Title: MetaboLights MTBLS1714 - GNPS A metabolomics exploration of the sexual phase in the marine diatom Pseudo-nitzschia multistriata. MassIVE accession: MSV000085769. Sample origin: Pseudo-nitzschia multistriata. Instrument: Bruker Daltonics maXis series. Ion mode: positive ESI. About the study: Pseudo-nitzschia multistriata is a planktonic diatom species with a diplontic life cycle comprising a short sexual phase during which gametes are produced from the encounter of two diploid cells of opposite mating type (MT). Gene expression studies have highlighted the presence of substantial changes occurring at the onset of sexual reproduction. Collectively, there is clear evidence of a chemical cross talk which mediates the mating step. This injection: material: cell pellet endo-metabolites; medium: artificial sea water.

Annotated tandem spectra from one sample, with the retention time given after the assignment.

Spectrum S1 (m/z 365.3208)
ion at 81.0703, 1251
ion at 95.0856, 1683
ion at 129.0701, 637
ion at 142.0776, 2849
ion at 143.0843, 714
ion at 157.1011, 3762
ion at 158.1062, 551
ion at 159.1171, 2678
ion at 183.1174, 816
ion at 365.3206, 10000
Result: Ion formula probably C27H41+. (p = 0.82). RT = 20.7 min.
Assigned peaks: 365.3206 C27H41+ precursor; 183.1174 C14H15+; 159.1171 C12H15+; 157.1011 C12H13+; 142.0776 C11H10+•; 129.0701 C10H9+; 95.0856 C7H11+; 81.0703 C6H9+

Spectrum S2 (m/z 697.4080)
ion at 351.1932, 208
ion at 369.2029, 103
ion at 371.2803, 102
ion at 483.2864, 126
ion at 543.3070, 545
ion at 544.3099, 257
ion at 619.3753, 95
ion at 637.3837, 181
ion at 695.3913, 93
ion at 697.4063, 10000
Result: Ion C42H58NaO7+, likely [M+Na]+ of C42H58O7; structure open. Likely class: Prenol lipids. (p = 0.91). RT = 17.7 min.
Chance of each structure for C42H58O7 [M+Na]+: CC(=O)OC1CC(C)(C)C(=C=CC(=CC=CC(C)=CC=CC=C(C)C=CC=C(C)C(=O)CC23OC2(C)CC(O)CC3(C)C)CO)C(C)(O)C1 0.14; CC(=O)OC1CC(C)(C)C(=C=CC(C)=CC=CC(C)=CC=CC=C(C)C=CC=C(C)C(=O)C(O)C23OC2(C)CC(O)CC3(C)C)C(C)(O)C1 (in silico) 0.04; CC(=O)OC1CC(C)(C)C(=C2OC2C(C)=CC=CC(C)=CC=CC=C(C)C=CC=C(C)C(=O)CC23OC2(C)CC(O)CC3(C)C)C(C)(O)C1 0.04; CC(=O)OCC(C=CC1C(C)(C)CC(O)CC1(C)O)=CC=CC(C)=CC=CC=C(C)C=CC=C(C)C(=O)CC1(O)C(C)=CC(=O)CC1(C)C 0.03; something else 0.75
Assigned peaks: 697.4063 C42H58NaO7+ precursor; 619.3753 C40H52NaO4+ (C2H6O3 lost); 543.3070 C33H44NaO5+; 483.2864 C31H40NaO3+; 371.2803 C21H39O5+; 369.2029 C21H30NaO4+; 351.1932 C21H28NaO3+

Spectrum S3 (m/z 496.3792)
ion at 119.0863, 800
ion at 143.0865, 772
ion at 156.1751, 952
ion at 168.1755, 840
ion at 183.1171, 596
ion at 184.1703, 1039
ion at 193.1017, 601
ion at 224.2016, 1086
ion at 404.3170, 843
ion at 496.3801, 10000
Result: Ion formula probably C32H50NO3+. (p = 0.82). RT = 15.3 min.
Assigned peaks: 496.3801 C32H50NO3+ precursor; 404.3170 C25H42NO3+ (C7H8 lost); 224.2016 C14H26NO+; 193.1017 C15H13+; 184.1703 C11H22NO+; 183.1171 C14H15+; 168.1755 C11H22N+; 156.1751 C10H22N+; 143.0865 C11H11+; 119.0863 C9H11+

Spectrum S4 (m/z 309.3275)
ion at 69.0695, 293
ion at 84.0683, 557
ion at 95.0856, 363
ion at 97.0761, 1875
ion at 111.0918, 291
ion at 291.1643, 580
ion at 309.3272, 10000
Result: Ion C20H41N2+, likely [M+H]+ of C20H40N2; structure open. (p = 0.98). RT = 17.3 min.
Chance of each structure for C20H40N2 [M+H]+: 2-heptadecyl-4,5-dihydro-1H-imidazole, CCCCCCCCCCCCCCCCCC1=NCCN1 0.47; 2-(15-methylhexadecyl)-4,5-dihydro-1H-imidazole, CC(C)CCCCCCCCCCCCCCC1=NCCN1 0.13; something else 0.40
Assigned peaks: 309.3272 C20H41N2+ precursor; 111.0918 C6H11N2+; 97.0761 C5H9N2+; 95.0856 C7H11+; 69.0695 C5H9+

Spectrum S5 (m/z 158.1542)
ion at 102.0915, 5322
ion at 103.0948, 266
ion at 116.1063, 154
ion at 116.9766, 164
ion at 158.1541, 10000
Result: Ion C9H20NO+, likely [M+H]+ of C9H19NO; structure open. (p = 0.99). RT = 12.2 min.
Chance of each structure for C9H19NO [M+H]+: N-(2-methylpropyl)pentanamide, CCCCC(=O)NCC(C)C 0.06; N,N-dibutylformamide, CCCCN(C=O)CCCC 0.03; 3-methyl-N-(2-methylpropyl)butanamide, CC(C)CNC(=O)CC(C)C 0.03; something else 0.88
Assigned peaks: 158.1541 C9H20NO+ precursor; 102.0915 C5H12NO+ (C4H8 lost)

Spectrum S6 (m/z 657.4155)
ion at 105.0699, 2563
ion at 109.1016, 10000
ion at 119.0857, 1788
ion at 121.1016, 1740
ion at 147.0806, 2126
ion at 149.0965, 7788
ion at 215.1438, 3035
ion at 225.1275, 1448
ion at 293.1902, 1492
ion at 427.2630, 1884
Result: Ion formula C42H57O6+; adduct and structure open. Likely class: Prenol lipids. (p = 0.99). RT = 17.1 min.
Chance of each structure: CC(=O)OC1CC(C)(C)C(=C=CC(=CC=CC(C)=CC=CC=C(C)C=CC=C(C)C(=O)CC23OC2(C)CC(O)CC3(C)C)CO)C(C)(O)C1 as [M+H-H2O]+ 0.23; CC(=O)OC1CC(C)(C)C(=C=CC(C)=CC=CC(C)=CC=CC=C(C)C=CC=C(C#CC23OC2(C)CC(O)CC3(C)C)CO)C(C)(O)C1 as [M+H]+ 0.04; something else 0.73
Assigned peaks: 427.2630 C30H35O2+; 293.1902 C21H25O+; 225.1275 C16H17O+; 215.1438 C15H19O+; 149.0965 C10H13O+; 147.0806 C10H11O+; 121.1016 C9H13+; 119.0857 C9H11+; 109.1016 C8H13+; 105.0699 C8H9+

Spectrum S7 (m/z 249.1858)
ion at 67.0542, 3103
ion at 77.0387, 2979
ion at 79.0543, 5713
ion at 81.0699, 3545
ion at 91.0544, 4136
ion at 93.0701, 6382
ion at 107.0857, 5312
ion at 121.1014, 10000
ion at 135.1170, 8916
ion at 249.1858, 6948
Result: Ion formula C16H25O2+; adduct and structure open. (p = 1.00). RT = 15.8 min.
Assigned peaks: 249.1858 C16H25O2+ precursor; 135.1170 C10H15+; 121.1014 C9H13+; 107.0857 C8H11+; 93.0701 C7H9+; 91.0544 C7H7+; 81.0699 C6H9+; 79.0543 C6H7+; 77.0387 C6H5+; 67.0542 C5H7+

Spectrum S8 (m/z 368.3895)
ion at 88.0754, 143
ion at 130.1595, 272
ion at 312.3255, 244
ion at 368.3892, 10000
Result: Ion C24H50NO+, likely [M+H]+ of C24H49NO; structure open. Likely class: Fatty Acyls. (p = 0.99). RT = 22.9 min.
Chance of each structure for C24H49NO [M+H]+: N,N-dibutylhexadecanamide, CCCCCCCCCCCCCCCC(=O)N(CCCC)CCCC 0.18; N-octylhexadecanamide, CCCCCCCCCCCCCCCC(=O)NCCCCCCCC 0.07; something else 0.75
Assigned peaks: 368.3892 C24H50NO+ precursor; 312.3255 C20H42NO+ (C4H8 lost); 130.1595 C8H20N+; 88.0754 C4H10NO+

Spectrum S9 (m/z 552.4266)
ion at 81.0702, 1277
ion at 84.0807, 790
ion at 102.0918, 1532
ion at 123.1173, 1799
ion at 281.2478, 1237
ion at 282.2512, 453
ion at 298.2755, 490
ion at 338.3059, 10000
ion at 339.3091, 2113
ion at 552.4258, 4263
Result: Level 4: C32H58NO6+. RT = 17.2 min.
Assigned peaks: 552.4258 C32H58NO6+ precursor; 338.3059 C21H40NO2+; 298.2755 C18H36NO2+; 281.2478 C18H33O2+; 123.1173 C9H15+; 81.0702 C6H9+

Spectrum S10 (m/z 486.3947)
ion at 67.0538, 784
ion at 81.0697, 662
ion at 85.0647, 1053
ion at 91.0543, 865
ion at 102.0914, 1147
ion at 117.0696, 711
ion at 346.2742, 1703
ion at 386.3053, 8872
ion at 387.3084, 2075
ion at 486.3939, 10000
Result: Ion formula probably C31H52NO3+. (p = 0.73). RT = 15.7 min.
Assigned peaks: 486.3939 C31H52NO3+ precursor; 386.3053 C25H40NO2+; 346.2742 C22H36NO2+; 117.0696 C9H9+; 102.0914 C5H12NO+; 91.0543 C7H7+; 85.0647 C5H9O+; 81.0697 C6H9+; 67.0538 C5H7+

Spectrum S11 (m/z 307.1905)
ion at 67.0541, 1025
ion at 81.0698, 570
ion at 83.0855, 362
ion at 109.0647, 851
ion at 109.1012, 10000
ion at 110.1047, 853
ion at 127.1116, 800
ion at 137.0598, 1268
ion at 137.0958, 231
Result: Ion formula C18H27O4+; adduct and structure open. (p = 0.99). RT = 10.8 min.
Assigned peaks: 137.0598 C8H9O2+; 127.1116 C8H15O+; 109.1012 C8H13+; 109.0647 C7H9O+; 81.0698 C6H9+; 67.0541 C5H7+
